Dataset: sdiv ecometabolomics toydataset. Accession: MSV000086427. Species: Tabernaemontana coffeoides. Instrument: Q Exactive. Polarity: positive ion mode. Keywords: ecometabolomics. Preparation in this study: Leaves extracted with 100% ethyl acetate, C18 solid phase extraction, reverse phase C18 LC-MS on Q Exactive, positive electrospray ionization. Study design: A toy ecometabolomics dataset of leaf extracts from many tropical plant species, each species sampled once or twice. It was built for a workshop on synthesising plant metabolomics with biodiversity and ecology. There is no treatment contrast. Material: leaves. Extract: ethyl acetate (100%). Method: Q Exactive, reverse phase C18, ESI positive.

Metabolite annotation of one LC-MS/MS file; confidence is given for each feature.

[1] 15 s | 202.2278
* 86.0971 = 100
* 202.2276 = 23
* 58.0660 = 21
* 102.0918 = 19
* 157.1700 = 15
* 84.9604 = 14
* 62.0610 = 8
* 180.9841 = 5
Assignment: The ion is C11H28N3+. Likely class: Organonitrogen compounds. Confidence 1.00.
Chance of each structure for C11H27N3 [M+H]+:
- 2,6,10-Trimethyl-2,6,10-triazaundecane, CN(C)CCCN(C)CCCN(C)C 0.36
- something else 0.64
Peak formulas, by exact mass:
- m/z 202.2276 precursor
- m/z 157.1700 C9H21N2+
- m/z 86.0971 C5H12N+
- m/z 58.0660 C3H8N+

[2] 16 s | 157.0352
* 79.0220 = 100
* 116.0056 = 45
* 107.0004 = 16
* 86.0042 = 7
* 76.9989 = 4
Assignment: The ion is C4H13O2S2+. Confidence 0.99.
Peak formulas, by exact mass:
- m/z 79.0220 C2H7OS+

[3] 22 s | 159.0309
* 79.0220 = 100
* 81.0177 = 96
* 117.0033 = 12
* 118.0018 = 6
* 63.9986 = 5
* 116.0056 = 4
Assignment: No annotation.

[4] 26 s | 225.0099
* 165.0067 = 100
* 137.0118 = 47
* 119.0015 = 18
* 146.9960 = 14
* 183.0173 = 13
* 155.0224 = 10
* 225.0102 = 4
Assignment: Tentative composition C7H10KN2O2S+. Confidence 0.85.
Peak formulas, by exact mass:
- m/z 225.0102 precursor
- m/z 165.0067 C5H6KN2O2+
- m/z 155.0224 C4H8KN2O2+
- m/z 146.9960 C5H4KN2O+
- m/z 137.0118 C4H6KN2O+
- m/z 119.0015 C4H4KN2+

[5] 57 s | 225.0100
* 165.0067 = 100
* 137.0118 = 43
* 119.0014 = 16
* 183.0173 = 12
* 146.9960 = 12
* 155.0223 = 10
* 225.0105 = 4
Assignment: Tentative composition C7H10KN2O2S+. Confidence 0.85.
Peak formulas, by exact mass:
- m/z 225.0105 precursor
- m/z 165.0067 C5H6KN2O2+
- m/z 155.0223 C4H8KN2O2+
- m/z 146.9960 C5H4KN2O+
- m/z 137.0118 C4H6KN2O+
- m/z 119.0014 C4H4KN2+

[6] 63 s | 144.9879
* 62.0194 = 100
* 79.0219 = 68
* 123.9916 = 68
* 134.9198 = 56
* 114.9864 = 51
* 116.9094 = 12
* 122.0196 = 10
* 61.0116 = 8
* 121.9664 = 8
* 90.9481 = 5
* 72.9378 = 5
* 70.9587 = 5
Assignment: No confident match or formula.

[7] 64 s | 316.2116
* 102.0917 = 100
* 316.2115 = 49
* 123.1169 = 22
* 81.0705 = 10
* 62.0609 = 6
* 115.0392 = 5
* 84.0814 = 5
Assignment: Likely formula C16H29NO5 ([M+H]+, ion C16H30NO5+). Likely class: Fatty Acyls. Confidence 0.91.
Chance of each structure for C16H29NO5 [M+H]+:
- COC(=O)CCC(=O)OCCN1C(C)(C)CC(O)CC1(C)C 0.11
- CC1(C)CC(OC(=O)CCCC(=O)O)CC(C)(C)N1CCO (in silico) 0.03
- COC(=O)CCC(=O)OC1CC(C)(C)N(CCO)C(C)(C)C1 (in silico) 0.03
- something else 0.83
Peak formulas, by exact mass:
- m/z 316.2115 precursor
- m/z 123.1169 C9H15+
- m/z 115.0392 C5H7O3+
- m/z 102.0917 C5H12NO+
- m/z 84.0814 C5H10N+
- m/z 81.0705 C6H9+
- m/z 62.0609 C2H8NO+

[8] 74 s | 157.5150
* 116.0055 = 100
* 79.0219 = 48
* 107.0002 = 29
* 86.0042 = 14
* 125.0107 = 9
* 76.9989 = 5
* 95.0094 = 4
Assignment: No confident match or formula.

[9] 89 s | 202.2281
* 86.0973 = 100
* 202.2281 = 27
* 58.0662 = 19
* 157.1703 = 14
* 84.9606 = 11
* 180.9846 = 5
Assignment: The ion is C11H28N3+. Likely class: Organonitrogen compounds. Confidence 1.00.
Chance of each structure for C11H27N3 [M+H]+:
- 2,6,10-Trimethyl-2,6,10-triazaundecane, CN(C)CCCN(C)CCCN(C)C 0.50
- something else 0.50
Peak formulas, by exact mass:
- m/z 202.2281 precursor
- m/z 157.1703 C9H21N2+
- m/z 86.0973 C5H12N+
- m/z 58.0662 C3H8N+

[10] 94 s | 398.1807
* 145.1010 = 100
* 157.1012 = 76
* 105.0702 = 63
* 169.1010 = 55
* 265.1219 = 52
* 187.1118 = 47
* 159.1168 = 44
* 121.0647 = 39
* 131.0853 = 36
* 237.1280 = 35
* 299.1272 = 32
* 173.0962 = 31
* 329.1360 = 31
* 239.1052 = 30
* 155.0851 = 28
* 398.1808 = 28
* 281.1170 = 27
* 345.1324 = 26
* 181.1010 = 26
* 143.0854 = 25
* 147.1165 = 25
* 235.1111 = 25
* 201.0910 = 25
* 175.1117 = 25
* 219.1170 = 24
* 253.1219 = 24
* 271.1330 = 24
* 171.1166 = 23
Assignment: Likely formula C19H24O8 ([M+NH4]+, ion C19H28NO8+). Confidence 0.95.
Peak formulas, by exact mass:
- m/z 398.1808 precursor
- m/z 345.1324 C19H21O6+
- m/z 299.1272 C18H19O4+
- m/z 281.1170 C18H17O3+
- m/z 271.1330 C17H19O3+
- m/z 265.1219 C18H17O2+
- m/z 253.1219 C17H17O2+
- m/z 237.1280 C17H17O+
- m/z 235.1111 C17H15O+
- m/z 219.1170 C17H15+
- m/z 201.0910 C13H13O2+
- m/z 187.1118 C13H15O+
- m/z 181.1010 C14H13+
- m/z 175.1117 C12H15O+
- m/z 173.0962 C12H13O+
- m/z 171.1166 C13H15+
- m/z 169.1010 C13H13+
- m/z 159.1168 C12H15+
- m/z 157.1012 C12H13+
- m/z 155.0851 C12H11+
- m/z 147.1165 C11H15+
- m/z 145.1010 C11H13+
- m/z 143.0854 C11H11+
- m/z 131.0853 C10H11+
- m/z 121.0647 C8H9O+
- m/z 105.0702 C8H9+

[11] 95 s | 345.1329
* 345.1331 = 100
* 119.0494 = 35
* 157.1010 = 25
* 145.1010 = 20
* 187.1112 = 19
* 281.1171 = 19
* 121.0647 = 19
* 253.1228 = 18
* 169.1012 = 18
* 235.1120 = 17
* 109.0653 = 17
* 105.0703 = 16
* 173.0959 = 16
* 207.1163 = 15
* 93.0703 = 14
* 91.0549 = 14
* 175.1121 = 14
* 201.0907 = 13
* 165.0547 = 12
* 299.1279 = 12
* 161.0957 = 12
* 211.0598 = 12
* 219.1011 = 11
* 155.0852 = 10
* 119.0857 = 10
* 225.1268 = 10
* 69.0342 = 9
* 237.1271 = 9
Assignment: Tentative composition C19H21O6+. Confidence 0.90. May be an in-source fragment of 10.
Peak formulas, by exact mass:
- m/z 345.1331 precursor
- m/z 299.1279 C18H19O4+
- m/z 281.1171 C18H17O3+
- m/z 253.1228 C17H17O2+
- m/z 237.1271 C17H17O+
- m/z 235.1120 C17H15O+
- m/z 225.1268 C16H17O+
- m/z 219.1011 C13H15O3+
- m/z 211.0598 C10H11O5+
- m/z 207.1163 C16H15+
- m/z 201.0907 C13H13O2+
- m/z 187.1112 C13H15O+
- m/z 175.1121 C12H15O+
- m/z 173.0959 C12H13O+
- m/z 169.1012 C13H13+
- m/z 165.0547 C9H9O3+
- m/z 161.0957 C11H13O+
- m/z 157.1010 C12H13+
- m/z 155.0852 C12H11+
- m/z 145.1010 C11H13+
- m/z 121.0647 C8H9O+
- m/z 119.0857 C9H11+
- m/z 119.0494 C8H7O+
- m/z 109.0653 C7H9O+
- m/z 105.0703 C8H9+
- m/z 93.0703 C7H9+
- m/z 91.0549 C7H7+
- m/z 69.0342 C4H5O+

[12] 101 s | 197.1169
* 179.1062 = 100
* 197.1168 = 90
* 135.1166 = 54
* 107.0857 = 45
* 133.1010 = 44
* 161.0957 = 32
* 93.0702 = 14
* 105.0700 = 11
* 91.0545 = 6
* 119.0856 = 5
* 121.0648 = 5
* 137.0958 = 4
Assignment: [M+H]+ of Loliolide (C11H16O3); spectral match. CC1(C)CC(O)CC2(C)OC(=O)C=C12.
Peak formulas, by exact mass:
- m/z 197.1168 precursor
- m/z 179.1062 C11H15O2+
- m/z 161.0957 C11H13O+
- m/z 137.0958 C9H13O+
- m/z 135.1166 C10H15+
- m/z 133.1010 C10H13+
- m/z 121.0648 C8H9O+
- m/z 119.0856 C9H11+
- m/z 107.0857 C8H11+
- m/z 105.0700 C8H9+
- m/z 93.0702 C7H9+
- m/z 91.0545 C7H7+

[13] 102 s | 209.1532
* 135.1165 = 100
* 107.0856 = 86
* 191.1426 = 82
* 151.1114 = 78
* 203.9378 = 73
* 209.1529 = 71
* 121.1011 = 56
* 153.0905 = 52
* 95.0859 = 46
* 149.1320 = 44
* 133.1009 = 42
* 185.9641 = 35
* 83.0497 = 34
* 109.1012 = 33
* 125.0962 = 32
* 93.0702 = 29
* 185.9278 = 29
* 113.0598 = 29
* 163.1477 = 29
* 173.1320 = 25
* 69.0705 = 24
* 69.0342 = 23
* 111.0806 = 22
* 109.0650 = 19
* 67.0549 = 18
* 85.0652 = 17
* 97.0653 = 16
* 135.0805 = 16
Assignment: The ion is C13H21O2+. Confidence 1.00.
Peak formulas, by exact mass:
- m/z 209.1529 precursor
- m/z 191.1426 C13H19O+
- m/z 173.1320 C13H17+
- m/z 163.1477 C12H19+
- m/z 153.0905 C9H13O2+
- m/z 151.1114 C10H15O+
- m/z 149.1320 C11H17+
- m/z 135.1165 C10H15+
- m/z 135.0805 C9H11O+
- m/z 133.1009 C10H13+
- m/z 125.0962 C8H13O+
- m/z 121.1011 C9H13+
- m/z 113.0598 C6H9O2+
- m/z 111.0806 C7H11O+
- m/z 109.1012 C8H13+
- m/z 109.0650 C7H9O+
- m/z 107.0856 C8H11+
- m/z 97.0653 C6H9O+
- m/z 95.0859 C7H11+
- m/z 93.0702 C7H9+
- m/z 85.0652 C5H9O+
- m/z 83.0497 C5H7O+
- m/z 69.0705 C5H9+
- m/z 69.0342 C4H5O+
- m/z 67.0549 C5H7+

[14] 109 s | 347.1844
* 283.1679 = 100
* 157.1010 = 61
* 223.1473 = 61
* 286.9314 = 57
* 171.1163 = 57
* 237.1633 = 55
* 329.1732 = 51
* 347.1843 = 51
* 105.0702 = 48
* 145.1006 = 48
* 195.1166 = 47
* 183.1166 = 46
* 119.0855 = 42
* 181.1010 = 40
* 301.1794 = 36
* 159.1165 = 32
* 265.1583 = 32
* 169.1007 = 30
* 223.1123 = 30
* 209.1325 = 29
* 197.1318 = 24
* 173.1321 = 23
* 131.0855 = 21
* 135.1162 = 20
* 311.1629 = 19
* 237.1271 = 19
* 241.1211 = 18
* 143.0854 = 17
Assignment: The ion is C20H27O5+. Confidence 0.99.
Chance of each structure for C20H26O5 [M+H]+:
- 1beta-methyl-gibberellin A4, C=C1CC23CC1CCC2C12OC(=O)C(C)(C(O)CC1C)C2C3C(=O)O 0.10
- Gibberellin A37, C=C1CC23CC1CCC2C12CCC(O)C(C)(C(=O)OC1)C2C3C(=O)O 0.09
- something else 0.81
Peak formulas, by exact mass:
- m/z 347.1843 precursor
- m/z 329.1732 C20H25O4+
- m/z 311.1629 C20H23O3+
- m/z 301.1794 C19H25O3+
- m/z 283.1679 C19H23O2+
- m/z 265.1583 C19H21O+
- m/z 241.1211 C16H17O2+
- m/z 237.1633 C18H21+
- m/z 237.1271 C17H17O+
- m/z 223.1473 C17H19+
- m/z 209.1325 C16H17+
- m/z 197.1318 C15H17+
- m/z 195.1166 C15H15+
- m/z 183.1166 C14H15+
- m/z 181.1010 C14H13+
- m/z 173.1321 C13H17+
- m/z 171.1163 C13H15+
- m/z 169.1007 C13H13+
- m/z 159.1165 C12H15+
- m/z 157.1010 C12H13+
- m/z 145.1006 C11H13+
- m/z 143.0854 C11H11+
- m/z 135.1162 C10H15+
- m/z 131.0855 C10H11+
- m/z 119.0855 C9H11+
- m/z 105.0702 C8H9+

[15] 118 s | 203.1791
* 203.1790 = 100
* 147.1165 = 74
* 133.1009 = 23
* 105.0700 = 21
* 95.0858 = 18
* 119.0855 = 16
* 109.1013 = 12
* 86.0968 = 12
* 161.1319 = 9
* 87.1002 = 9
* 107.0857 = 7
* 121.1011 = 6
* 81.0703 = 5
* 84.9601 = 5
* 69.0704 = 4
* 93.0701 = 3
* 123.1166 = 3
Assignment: Formula only (level 4): ion C15H23+; adduct uncertain.
Peak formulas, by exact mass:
- m/z 203.1790 precursor
- m/z 161.1319 C12H17+
- m/z 147.1165 C11H15+
- m/z 133.1009 C10H13+
- m/z 123.1166 C9H15+
- m/z 121.1011 C9H13+
- m/z 119.0855 C9H11+
- m/z 109.1013 C8H13+
- m/z 107.0857 C8H11+
- m/z 105.0700 C8H9+
- m/z 95.0858 C7H11+
- m/z 93.0701 C7H9+
- m/z 81.0703 C6H9+
- m/z 69.0704 C5H9+

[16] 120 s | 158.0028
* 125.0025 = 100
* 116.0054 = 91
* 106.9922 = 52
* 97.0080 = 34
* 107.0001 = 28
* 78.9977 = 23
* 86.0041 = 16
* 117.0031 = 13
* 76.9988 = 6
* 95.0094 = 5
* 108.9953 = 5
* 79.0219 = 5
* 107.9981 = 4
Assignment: Unassigned.

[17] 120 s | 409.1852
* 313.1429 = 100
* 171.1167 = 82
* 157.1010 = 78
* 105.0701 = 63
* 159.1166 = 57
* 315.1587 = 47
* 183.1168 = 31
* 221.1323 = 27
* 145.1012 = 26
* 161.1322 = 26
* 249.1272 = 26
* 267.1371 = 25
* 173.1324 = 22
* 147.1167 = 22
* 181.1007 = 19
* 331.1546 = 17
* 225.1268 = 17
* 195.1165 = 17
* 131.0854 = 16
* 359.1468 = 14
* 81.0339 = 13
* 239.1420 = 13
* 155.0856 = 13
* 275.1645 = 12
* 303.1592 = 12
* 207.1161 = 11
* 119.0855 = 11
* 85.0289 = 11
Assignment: Likely formula C21H28O8 ([M+H]+, ion C21H29O8+). Confidence 0.94.
Peak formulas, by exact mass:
- m/z 331.1546 C19H23O5+
- m/z 315.1587 C19H23O4+
- m/z 313.1429 C19H21O4+
- m/z 303.1592 C18H23O4+
- m/z 275.1645 C17H23O3+
- m/z 267.1371 C18H19O2+
- m/z 249.1272 C18H17O+
- m/z 239.1420 C17H19O+
- m/z 225.1268 C16H17O+
- m/z 221.1323 C17H17+
- m/z 207.1161 C16H15+
- m/z 195.1165 C15H15+
- m/z 183.1168 C14H15+
- m/z 181.1007 C14H13+
- m/z 173.1324 C13H17+
- m/z 171.1167 C13H15+
- m/z 161.1322 C12H17+
- m/z 159.1166 C12H15+
- m/z 157.1010 C12H13+
- m/z 155.0856 C12H11+
- m/z 147.1167 C11H15+
- m/z 145.1012 C11H13+
- m/z 131.0854 C10H11+
- m/z 119.0855 C9H11+
- m/z 105.0701 C8H9+
- m/z 85.0289 C4H5O2+
- m/z 81.0339 C5H5O+

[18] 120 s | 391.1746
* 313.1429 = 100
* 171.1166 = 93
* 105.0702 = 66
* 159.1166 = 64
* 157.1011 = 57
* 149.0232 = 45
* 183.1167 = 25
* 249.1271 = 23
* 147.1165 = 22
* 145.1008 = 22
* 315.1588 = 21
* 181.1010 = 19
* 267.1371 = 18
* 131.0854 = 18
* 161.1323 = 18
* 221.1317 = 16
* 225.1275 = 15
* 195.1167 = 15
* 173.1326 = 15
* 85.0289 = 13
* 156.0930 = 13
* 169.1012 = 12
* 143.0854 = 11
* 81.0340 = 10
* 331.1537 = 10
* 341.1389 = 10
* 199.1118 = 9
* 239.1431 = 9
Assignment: Likely formula C21H26O7 ([M+H]+, ion C21H27O7+). Confidence 0.92.
Peak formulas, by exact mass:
- m/z 341.1389 C20H21O5+
- m/z 331.1537 C19H23O5+
- m/z 315.1588 C19H23O4+
- m/z 313.1429 C19H21O4+
- m/z 267.1371 C18H19O2+
- m/z 249.1271 C18H17O+
- m/z 239.1431 C17H19O+
- m/z 225.1275 C16H17O+
- m/z 221.1317 C17H17+
- m/z 199.1118 C14H15O+
- m/z 195.1167 C15H15+
- m/z 183.1167 C14H15+
- m/z 181.1010 C14H13+
- m/z 173.1326 C13H17+
- m/z 171.1166 C13H15+
- m/z 169.1012 C13H13+
- m/z 161.1323 C12H17+
- m/z 159.1166 C12H15+
- m/z 157.1011 C12H13+
- m/z 149.0232 C8H5O3+
- m/z 147.1165 C11H15+
- m/z 145.1008 C11H13+
- m/z 143.0854 C11H11+
- m/z 131.0854 C10H11+
- m/z 105.0702 C8H9+
- m/z 85.0289 C4H5O2+
- m/z 81.0340 C5H5O+

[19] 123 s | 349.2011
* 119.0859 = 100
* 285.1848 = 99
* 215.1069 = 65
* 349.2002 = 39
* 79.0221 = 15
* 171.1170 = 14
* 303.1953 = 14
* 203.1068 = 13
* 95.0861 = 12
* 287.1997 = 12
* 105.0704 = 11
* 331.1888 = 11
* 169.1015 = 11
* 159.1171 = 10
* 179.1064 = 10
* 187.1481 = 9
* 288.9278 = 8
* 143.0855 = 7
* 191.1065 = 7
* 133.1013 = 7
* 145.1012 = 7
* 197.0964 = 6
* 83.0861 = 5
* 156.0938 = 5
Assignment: Likely formula C20H28O5 ([M+H]+, ion C20H29O5+). Confidence 0.96.
Peak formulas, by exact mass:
- m/z 349.2002 precursor
- m/z 331.1888 C20H27O4+
- m/z 303.1953 C19H27O3+
- m/z 287.1997 C19H27O2+
- m/z 285.1848 C19H25O2+
- m/z 215.1069 C14H15O2+
- m/z 203.1068 C13H15O2+
- m/z 191.1065 C12H15O2+
- m/z 187.1481 C14H19+
- m/z 179.1064 C11H15O2+
- m/z 171.1170 C13H15+
- m/z 169.1015 C13H13+
- m/z 159.1171 C12H15+
- m/z 145.1012 C11H13+
- m/z 143.0855 C11H11+
- m/z 133.1013 C10H13+
- m/z 119.0859 C9H11+
- m/z 105.0704 C8H9+
- m/z 95.0861 C7H11+
- m/z 83.0861 C6H11+

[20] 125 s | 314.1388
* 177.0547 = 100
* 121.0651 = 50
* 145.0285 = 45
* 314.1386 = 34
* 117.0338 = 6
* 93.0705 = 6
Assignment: Putatively feruloyltyramine (C18H19NO4, [M+H]+): COc1cc(C=CC(=O)NCCc2ccc(O)cc2)ccc1O. (Phenols).
Peak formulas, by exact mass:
- m/z 314.1386 precursor
- m/z 177.0547 C10H9O3+ feruloyl acylium
- m/z 145.0285 C9H5O2+
- m/z 121.0651 C8H9O+ (*CCc1ccc(O)cc1)
- m/z 117.0338 C8H5O+
- m/z 93.0705 C7H9+
